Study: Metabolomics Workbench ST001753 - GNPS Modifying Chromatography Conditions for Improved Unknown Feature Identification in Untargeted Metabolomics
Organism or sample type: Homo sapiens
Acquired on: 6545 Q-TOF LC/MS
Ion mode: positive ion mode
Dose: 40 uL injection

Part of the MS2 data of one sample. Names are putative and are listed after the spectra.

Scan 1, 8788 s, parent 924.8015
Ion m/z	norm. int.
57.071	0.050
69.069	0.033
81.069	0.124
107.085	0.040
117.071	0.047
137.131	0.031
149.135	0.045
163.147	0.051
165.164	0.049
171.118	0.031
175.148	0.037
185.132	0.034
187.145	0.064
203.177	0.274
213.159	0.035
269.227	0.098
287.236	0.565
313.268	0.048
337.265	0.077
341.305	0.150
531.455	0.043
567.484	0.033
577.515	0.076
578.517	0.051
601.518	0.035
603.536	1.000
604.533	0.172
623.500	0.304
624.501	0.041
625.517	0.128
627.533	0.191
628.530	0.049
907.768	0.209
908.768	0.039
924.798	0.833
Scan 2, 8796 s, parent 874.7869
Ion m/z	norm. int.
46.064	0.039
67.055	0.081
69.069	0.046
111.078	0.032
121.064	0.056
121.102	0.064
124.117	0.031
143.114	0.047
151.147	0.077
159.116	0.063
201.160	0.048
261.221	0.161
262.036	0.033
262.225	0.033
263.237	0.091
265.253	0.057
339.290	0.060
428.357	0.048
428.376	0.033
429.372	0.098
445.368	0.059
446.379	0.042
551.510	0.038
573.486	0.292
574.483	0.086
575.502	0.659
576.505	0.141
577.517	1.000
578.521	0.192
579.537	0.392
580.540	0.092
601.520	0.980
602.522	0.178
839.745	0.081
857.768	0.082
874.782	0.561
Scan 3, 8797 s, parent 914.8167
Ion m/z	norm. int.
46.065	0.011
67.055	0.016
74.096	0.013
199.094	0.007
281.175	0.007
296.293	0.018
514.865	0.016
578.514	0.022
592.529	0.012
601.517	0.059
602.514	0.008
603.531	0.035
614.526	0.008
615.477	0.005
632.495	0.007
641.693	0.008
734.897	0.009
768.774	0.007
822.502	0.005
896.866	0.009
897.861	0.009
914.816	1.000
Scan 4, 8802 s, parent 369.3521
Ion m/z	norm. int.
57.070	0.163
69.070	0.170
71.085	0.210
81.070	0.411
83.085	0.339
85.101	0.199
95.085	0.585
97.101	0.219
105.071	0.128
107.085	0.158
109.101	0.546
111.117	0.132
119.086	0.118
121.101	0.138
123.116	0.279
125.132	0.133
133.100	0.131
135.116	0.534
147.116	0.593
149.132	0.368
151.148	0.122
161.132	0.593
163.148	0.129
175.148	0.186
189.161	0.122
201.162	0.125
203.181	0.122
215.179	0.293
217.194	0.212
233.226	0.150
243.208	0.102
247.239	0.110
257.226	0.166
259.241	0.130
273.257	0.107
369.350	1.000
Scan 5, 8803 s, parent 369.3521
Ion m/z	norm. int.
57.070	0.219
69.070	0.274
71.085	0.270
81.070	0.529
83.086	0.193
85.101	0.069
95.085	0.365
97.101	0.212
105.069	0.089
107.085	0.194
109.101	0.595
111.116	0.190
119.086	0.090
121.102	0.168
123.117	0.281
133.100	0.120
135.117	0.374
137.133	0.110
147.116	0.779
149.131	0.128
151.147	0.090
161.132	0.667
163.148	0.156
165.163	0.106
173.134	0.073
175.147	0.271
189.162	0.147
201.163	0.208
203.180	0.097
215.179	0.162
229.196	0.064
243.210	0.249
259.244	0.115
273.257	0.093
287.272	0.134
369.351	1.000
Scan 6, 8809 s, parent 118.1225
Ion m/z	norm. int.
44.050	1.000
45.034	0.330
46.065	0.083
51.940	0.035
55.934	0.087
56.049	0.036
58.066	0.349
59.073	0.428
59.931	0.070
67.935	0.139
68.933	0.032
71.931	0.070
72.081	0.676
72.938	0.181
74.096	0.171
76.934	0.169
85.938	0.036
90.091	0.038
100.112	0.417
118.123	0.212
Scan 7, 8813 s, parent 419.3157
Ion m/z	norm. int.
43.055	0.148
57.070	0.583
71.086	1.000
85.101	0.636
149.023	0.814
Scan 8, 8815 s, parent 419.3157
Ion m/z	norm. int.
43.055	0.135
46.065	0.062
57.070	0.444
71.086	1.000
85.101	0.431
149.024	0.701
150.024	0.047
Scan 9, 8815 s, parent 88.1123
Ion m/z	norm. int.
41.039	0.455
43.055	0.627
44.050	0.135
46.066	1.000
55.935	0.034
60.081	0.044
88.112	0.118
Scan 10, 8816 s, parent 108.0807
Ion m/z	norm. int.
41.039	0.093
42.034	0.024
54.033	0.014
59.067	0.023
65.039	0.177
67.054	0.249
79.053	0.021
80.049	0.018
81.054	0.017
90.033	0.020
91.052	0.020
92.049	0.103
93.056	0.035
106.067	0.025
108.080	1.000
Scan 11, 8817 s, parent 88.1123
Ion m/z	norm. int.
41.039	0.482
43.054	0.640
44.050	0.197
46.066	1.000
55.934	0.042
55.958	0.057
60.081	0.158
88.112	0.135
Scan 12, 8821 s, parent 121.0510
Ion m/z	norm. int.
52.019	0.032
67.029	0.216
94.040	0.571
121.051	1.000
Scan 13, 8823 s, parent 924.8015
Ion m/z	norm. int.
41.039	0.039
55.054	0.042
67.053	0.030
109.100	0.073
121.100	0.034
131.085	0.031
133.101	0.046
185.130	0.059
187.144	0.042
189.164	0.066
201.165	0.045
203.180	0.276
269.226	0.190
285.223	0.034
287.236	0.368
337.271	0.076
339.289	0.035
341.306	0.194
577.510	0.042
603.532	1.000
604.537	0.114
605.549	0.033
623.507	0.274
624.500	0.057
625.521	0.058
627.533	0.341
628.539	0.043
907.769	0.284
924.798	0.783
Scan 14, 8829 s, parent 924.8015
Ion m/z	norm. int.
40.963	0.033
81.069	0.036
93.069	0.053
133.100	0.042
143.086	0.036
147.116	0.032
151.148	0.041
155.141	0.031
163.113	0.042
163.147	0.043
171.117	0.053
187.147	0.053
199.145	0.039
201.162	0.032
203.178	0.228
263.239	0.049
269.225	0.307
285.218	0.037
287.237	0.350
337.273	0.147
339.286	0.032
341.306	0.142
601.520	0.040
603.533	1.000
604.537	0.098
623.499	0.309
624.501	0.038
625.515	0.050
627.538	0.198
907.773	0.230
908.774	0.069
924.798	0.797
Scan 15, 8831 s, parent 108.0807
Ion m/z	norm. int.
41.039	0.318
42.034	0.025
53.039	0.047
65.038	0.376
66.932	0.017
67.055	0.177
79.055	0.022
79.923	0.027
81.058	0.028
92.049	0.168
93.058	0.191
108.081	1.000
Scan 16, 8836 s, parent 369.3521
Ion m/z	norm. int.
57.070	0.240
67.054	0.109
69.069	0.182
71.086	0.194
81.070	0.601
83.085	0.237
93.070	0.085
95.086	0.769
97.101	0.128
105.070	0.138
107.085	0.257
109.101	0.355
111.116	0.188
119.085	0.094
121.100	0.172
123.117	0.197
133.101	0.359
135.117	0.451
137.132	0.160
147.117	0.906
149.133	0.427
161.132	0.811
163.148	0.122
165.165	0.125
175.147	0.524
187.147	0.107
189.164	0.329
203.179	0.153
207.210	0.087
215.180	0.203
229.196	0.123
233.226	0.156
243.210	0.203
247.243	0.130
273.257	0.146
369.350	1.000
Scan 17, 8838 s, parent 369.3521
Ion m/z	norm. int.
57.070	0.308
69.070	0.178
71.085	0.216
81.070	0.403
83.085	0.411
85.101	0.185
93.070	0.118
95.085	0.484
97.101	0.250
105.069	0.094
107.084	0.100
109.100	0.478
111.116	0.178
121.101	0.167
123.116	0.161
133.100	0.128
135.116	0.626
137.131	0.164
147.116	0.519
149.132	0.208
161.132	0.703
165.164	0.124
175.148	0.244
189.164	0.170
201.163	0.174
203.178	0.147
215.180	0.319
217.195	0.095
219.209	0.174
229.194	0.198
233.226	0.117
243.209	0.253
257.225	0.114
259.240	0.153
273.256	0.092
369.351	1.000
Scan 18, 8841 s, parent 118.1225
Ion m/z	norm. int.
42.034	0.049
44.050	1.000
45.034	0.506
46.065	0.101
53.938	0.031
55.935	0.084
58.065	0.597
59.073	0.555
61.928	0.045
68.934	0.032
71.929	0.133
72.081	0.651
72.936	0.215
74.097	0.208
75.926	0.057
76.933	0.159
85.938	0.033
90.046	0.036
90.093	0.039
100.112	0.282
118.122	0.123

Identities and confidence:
1 (924.8015): Level 3: TG 56:6 | C59H102O6 | [M+NH4]+.
Peaks:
924.798: C59H106NO6+ (precursor)
628.530: C40H70NO4+
627.533: C41H71O4+
625.517: C41H69O4+
603.536: C39H71O4+
341.305: C21H41O3+
287.236: C20H31O+
269.227: C20H29+
165.164: C12H21+
163.147: C12H19+
81.069: C6H9+
2 (874.7869): triacylglycerol; TG 52:3; C55H100O6; [M+NH4]+. Sum composition; the individual chains are not resolved.
Peaks:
874.782: C55H104NO6+ (precursor)
839.745: C55H99O5+
601.520: C39H69O4+
577.517: C37H69O4+
575.502: C37H67O4+
574.483: C36H64NO4+
573.486: C37H65O4+
446.379: C32H48N+
445.368: C29H49O3+
429.372: C29H49O2+
339.290: C21H39O3+
265.253: C18H33O+
263.237: C18H31O+
261.221: C18H29O+
159.116: C12H15+
121.064: C8H9O+
69.069: C5H9+
67.055: C5H7+
3 (914.8167): Composition C58H108NO6+; not identified further. Likely class: Glycerolipids.
Peaks:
914.816: C58H108NO6+ (precursor)
768.774: C53H100O2+•
641.693: C46H89+
614.526: C40H70O4+•
602.514: C38H68NO4+
601.517: C39H69O4+
592.529: C37H70NO4+
578.514: C36H68NO4+
296.293: C19H38NO+
281.175: C16H25O4+
67.055: C5H7+
4 (369.3521): Composition C27H45+; not identified further. Likely class: Steroids and steroid derivatives.
Peaks:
369.350: C27H45+ (precursor)
273.257: C20H33+
259.241: C19H31+
257.226: C19H29+
233.226: C17H29+
215.179: C16H23+
175.148: C13H19+
163.148: C12H19+
161.132: C12H17+
151.148: C11H19+
149.132: C11H17+
147.116: C11H15+
135.116: C10H15+
133.100: C10H13+
125.132: C9H17+
123.116: C9H15+
121.101: C9H13+
119.086: C9H11+
111.117: C8H15+
109.101: C8H13+
107.085: C8H11+
105.071: C8H9+
97.101: C7H13+
95.085: C7H11+
85.101: C6H13+
83.085: C6H11+
81.070: C6H9+
71.085: C5H11+
69.070: C5H9+
57.070: C4H9+
5 (369.3521): Composition C27H45+; not identified further. Likely class: Steroids and steroid derivatives.
Peaks:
369.351: C27H45+ (precursor)
287.272: C21H35+
273.257: C20H33+
243.210: C18H27+
215.179: C16H23+
203.180: C15H23+
201.163: C15H21+
175.147: C13H19+
165.163: C12H21+
163.148: C12H19+
161.132: C12H17+
151.147: C11H19+
149.131: C11H17+
147.116: C11H15+
137.133: C10H17+
135.117: C10H15+
123.117: C9H15+
121.102: C9H13+
119.086: C9H11+
111.116: C8H15+
109.101: C8H13+
107.085: C8H11+
97.101: C7H13+
95.085: C7H11+
85.101: C6H13+
83.086: C6H11+
81.070: C6H9+
71.085: C5H11+
69.070: C5H9+
57.070: C4H9+
6 (118.1225): Tentative: N,N-Diethylethanolamine (C6H15NO, [M+H]+), CCN(CC)CCO, or a close isomer. Class: Organic nitrogen compounds / Organonitrogen compounds.
Peaks:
118.123: C6H16NO+ (precursor)
100.112: C6H14N+
74.096: C4H12N+
72.081: C4H10N+
58.066: C3H8N+
56.049: C3H6N+
46.065: C2H8N+
45.034: C2H5O+
44.050: C2H6N+
7 (419.3157): Neutral formula C26H42O4 ([M+H]+); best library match Bis(3,5,5-trimethylhexyl) phthalate, SMILES CC(CCOC(=O)c1ccccc1C(=O)OCCC(C)CC(C)(C)C)CC(C)(C)C. The spectrum does not separate it from Maxacalcitol (C=C1C(=CC=C2CCCC3(C)C2CCC3C(C)OCCC(C)(C)O)CC(O)CC1O).
Peaks:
149.023: C8H5O3+
85.101: C6H13+
71.086: C5H11+
57.070: C4H9+
43.055: C3H7+
8 (419.3157): Neutral formula C26H42O4 ([M+H]+); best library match Bis(3,5,5-trimethylhexyl) phthalate, SMILES CC(CCOC(=O)c1ccccc1C(=O)OCCC(C)CC(C)(C)C)CC(C)(C)C. No standard was run, so an isomer is possible.
Peaks:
149.024: C8H5O3+
85.101: C6H13+
71.086: C5H11+
57.070: C4H9+
43.055: C3H7+
9 (88.1123): Tentative composition C5H14N+. Likely class: Organonitrogen compounds.
Peaks:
88.112: C5H14N+ (precursor)
60.081: C3H10N+
46.066: C2H8N+
44.050: C2H6N+
43.055: C3H7+
41.039: C3H5+
10 (108.0807): C7H9N, seen as [M+H]+. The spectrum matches 2,6-Dimethylpyridine, Cc1cccc(C)n1 (MSI level 2). Belongs to Organoheterocyclic compounds / Pyridines and derivatives.
Peaks:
108.080: C7H10N+ (precursor)
92.049: C6H6N+
80.049: C5H6N+
79.053: C6H7+
67.054: C5H7+
65.039: C5H5+
42.034: C2H4N+
41.039: C3H5+
11 (88.1123): Tentative composition C5H14N+. Likely class: Organonitrogen compounds.
Peaks:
88.112: C5H14N+ (precursor)
60.081: C3H10N+
46.066: C2H8N+
44.050: C2H6N+
43.054: C3H7+
41.039: C3H5+
12 (121.0510): Purine, C5H4N4, [M+H]+, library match (level 2). SMILES c1ncc2nc[nH]c2n1. (Organoheterocyclic compounds > Imidazopyrimidines).
Peaks:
121.051: C5H5N4+ (precursor)
94.040: C4H4N3+
67.029: C3H3N2+
52.019: C3H2N+
13 (924.8015): [M+NH4]+ of TG 56:6, C59H102O6 (rule-based lipid annotation). Only the total of carbons and double bonds is known.
Peaks:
924.798: C59H106NO6+ (precursor)
627.533: C41H71O4+
625.521: C41H69O4+
624.500: C40H66NO4+
603.532: C39H71O4+
341.306: C21H41O3+
287.236: C20H31O+
269.226: C20H29+
203.180: C15H23+
189.164: C14H21+
133.101: C10H13+
55.054: C4H7+
14 (924.8015): triacylglycerol; TG 56:6; C59H102O6; [M+NH4]+.
Peaks:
924.798: C59H106NO6+ (precursor)
907.773: C59H103O6+
603.533: C39H71O4+
341.306: C21H41O3+
337.273: C21H37O3+
287.237: C20H31O+
269.225: C20H29+
171.117: C13H15+
151.148: C11H19+
133.100: C10H13+
93.069: C7H9+
15 (108.0807): C7H9N, seen as [M+H]+. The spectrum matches 2,6-Dimethylpyridine, Cc1cccc(C)n1 (MSI level 2). Belongs to Pyridines and derivatives.
Peaks:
108.081: C7H10N+ (precursor)
93.058: C6H7N+•
92.049: C6H6N+
79.055: C6H7+
67.055: C5H7+
65.038: C5H5+
42.034: C2H4N+
41.039: C3H5+
16 (369.3521): Composition C27H45+; not identified further. Likely class: Steroids and steroid derivatives.
Peaks:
369.350: C27H45+ (precursor)
273.257: C20H33+
243.210: C18H27+
233.226: C17H29+
229.196: C17H25+
215.180: C16H23+
207.210: C15H27+
203.179: C15H23+
189.164: C14H21+
175.147: C13H19+
163.148: C12H19+
161.132: C12H17+
149.133: C11H17+
147.117: C11H15+
137.132: C10H17+
135.117: C10H15+
133.101: C10H13+
123.117: C9H15+
121.100: C9H13+
119.085: C9H11+
109.101: C8H13+
107.085: C8H11+
105.070: C8H9+
97.101: C7H13+
95.086: C7H11+
93.070: C7H9+
83.085: C6H11+
81.070: C6H9+
71.086: C5H11+
69.069: C5H9+
67.054: C5H7+
57.070: C4H9+
17 (369.3521): Composition C27H45+; not identified further. Likely class: Steroids and steroid derivatives.
Peaks:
369.351: C27H45+ (precursor)
273.256: C20H33+
257.225: C19H29+
243.209: C18H27+
233.226: C17H29+
229.194: C17H25+
217.195: C16H25+
215.180: C16H23+
201.163: C15H21+
189.164: C14H21+
175.148: C13H19+
165.164: C12H21+
161.132: C12H17+
149.132: C11H17+
147.116: C11H15+
135.116: C10H15+
123.116: C9H15+
121.101: C9H13+
111.116: C8H15+
109.100: C8H13+
105.069: C8H9+
97.101: C7H13+
95.085: C7H11+
93.070: C7H9+
85.101: C6H13+
83.085: C6H11+
81.070: C6H9+
71.085: C5H11+
69.070: C5H9+
57.070: C4H9+
18 (118.1225): Level 3: C6H15NO | [M+H]+ | N,N-Diethylethanolamine or isomer | CCN(CC)CCO. Compound class: Organonitrogen compounds.
Peaks:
118.122: C6H16NO+ (precursor)
100.112: C6H14N+
74.097: C4H12N+
72.081: C4H10N+
58.065: C3H8N+
46.065: C2H8N+
45.034: C2H5O+
44.050: C2H6N+
